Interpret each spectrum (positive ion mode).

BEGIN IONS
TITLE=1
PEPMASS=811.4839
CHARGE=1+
95.086 12 C7H11+
149.133 13
175.148 19 C13H19+
187.149 14
189.164 13
201.164 17
207.175 13 C14H23O+
215.179 23 C16H23+
403.336 42 C30H43+
421.347 100 C30H45O+
439.358 26 C30H47O2+
463.359 27 C32H47O2+
481.369 77 C32H49O3+
499.376 12 C32H51O4+
END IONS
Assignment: Ion C43H71O14+, likely [M+H]+ of C43H70O14; structure open. RT 387 s.

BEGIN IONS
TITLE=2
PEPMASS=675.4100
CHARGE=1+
149.133 19
173.133 13
177.164 11 C13H21+
189.164 16
199.149 13 C15H19+
213.127 17 C15H17O+
215.143 100 C15H19O+
229.159 18 C16H21O+
405.316 11 C29H41O+
417.316 42 C30H41O+
435.326 54 C30H43O2+
477.338 12 C32H45O3+
495.349 18 C32H47O4+
615.387 16 C36H55O8+
END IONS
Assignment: Composition C38H59O10+; not identified further. RT 396 s.

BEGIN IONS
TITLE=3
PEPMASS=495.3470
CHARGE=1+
95.086 21 C7H11+
107.086 20 C8H11+
147.117 17
149.133 21
177.164 17 C13H21+
187.148 17
189.164 23
199.149 14 C15H19+
215.143 61 C15H19O+
229.159 18 C16H21O+
417.316 57 C30H41O+
435.326 100 C30H43O2+
477.338 26
495.347 34 C32H47O4+ precursor
END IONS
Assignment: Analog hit: 2a-Acetoxy-3,22-stictandione | CC(=O)OC1CC2(C)C(CCC3(C)C2CCC2C4(C)CCC(C)(C)C(=O)C4CCC23C)C(C)(C)C1=O | [M+H]+ | delta -4.0313 | -H4. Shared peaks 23, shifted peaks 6. Ion C32H47O4+, neutral C32H46O4. Treat the relationship as a lead only. May be an in-source fragment of scan 2. RT 396 s.

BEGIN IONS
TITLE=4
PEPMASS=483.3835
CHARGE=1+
95.086 32 C7H11+
109.102 23 C8H13+
159.117 27
173.133 21
175.148 28 C13H19+
187.148 30
189.164 28
191.180 80 C14H23+
201.164 40
203.180 33 C15H23+
215.180 100 C16H23+
405.354 40 C30H45+
423.363 70 C30H47O+
483.384 33 C32H51O3+ precursor
END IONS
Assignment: Ion C32H51O3+, likely [M+H]+ of C32H50O3; structure open. RT 397 s.

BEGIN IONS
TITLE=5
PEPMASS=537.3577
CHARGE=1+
95.086 24 C7H11+
109.102 38 C8H13+
145.101 23 C11H13+
147.117 23
159.117 26
173.133 25
187.148 24
189.164 64
201.164 49
215.179 23 C16H23+
403.300 26 C29H39O+
431.295 66 C30H39O2+
449.306 100 C30H41O3+
537.358 66 C34H49O5+ precursor
END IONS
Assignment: Ion formula probably C34H49O5+. RT 402 s.

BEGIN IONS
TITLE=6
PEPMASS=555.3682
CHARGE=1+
95.086 23 C7H11+
111.081 23 C7H11O+
147.117 23
149.132 29
183.117 25 C14H15+
187.148 23
189.164 28
197.133 29 C15H17+
205.159 24
243.138 29 C16H19O2+
431.295 38
449.306 100 C30H41O3+
467.316 95 C30H43O4+
555.369 92 C34H51O6+ precursor
END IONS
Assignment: Composition C34H51O6+; not identified further. RT 402 s.

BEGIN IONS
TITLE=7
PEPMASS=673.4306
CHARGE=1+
71.050 61 C4H7O+
149.133 46
169.101 51 C13H13+
183.117 55 C14H15+
185.133 52 C14H17+
187.148 47
189.164 58
197.133 61 C15H17+
419.295 49 C29H39O2+
431.295 49
437.306 57 C29H41O3+
449.306 100 C30H41O3+
467.316 85 C30H43O4+
485.326 51 C30H45O5+
END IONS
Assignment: Composition C39H61O9+; not identified further. RT 413 s.

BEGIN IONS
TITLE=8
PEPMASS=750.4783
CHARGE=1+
189.164 46
197.133 36 C15H17+
205.159 48
207.174 49 C14H23O+
243.138 30 C16H19O2+
261.148 31 C16H21O3+
419.294 41
431.295 50
437.306 56 C29H41O3+
449.306 84
455.316 100 C29H43O4+
467.316 91 C30H43O4+
485.326 40 C30H45O5+
527.338 65 C32H47O6+
END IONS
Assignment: Ion C41H68NO11+, likely [M+NH4]+ of C41H64O11; structure open. RT 413 s.

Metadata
Species: Jeffersonia diphylla
MS platform: Orbitrap Fusion
Run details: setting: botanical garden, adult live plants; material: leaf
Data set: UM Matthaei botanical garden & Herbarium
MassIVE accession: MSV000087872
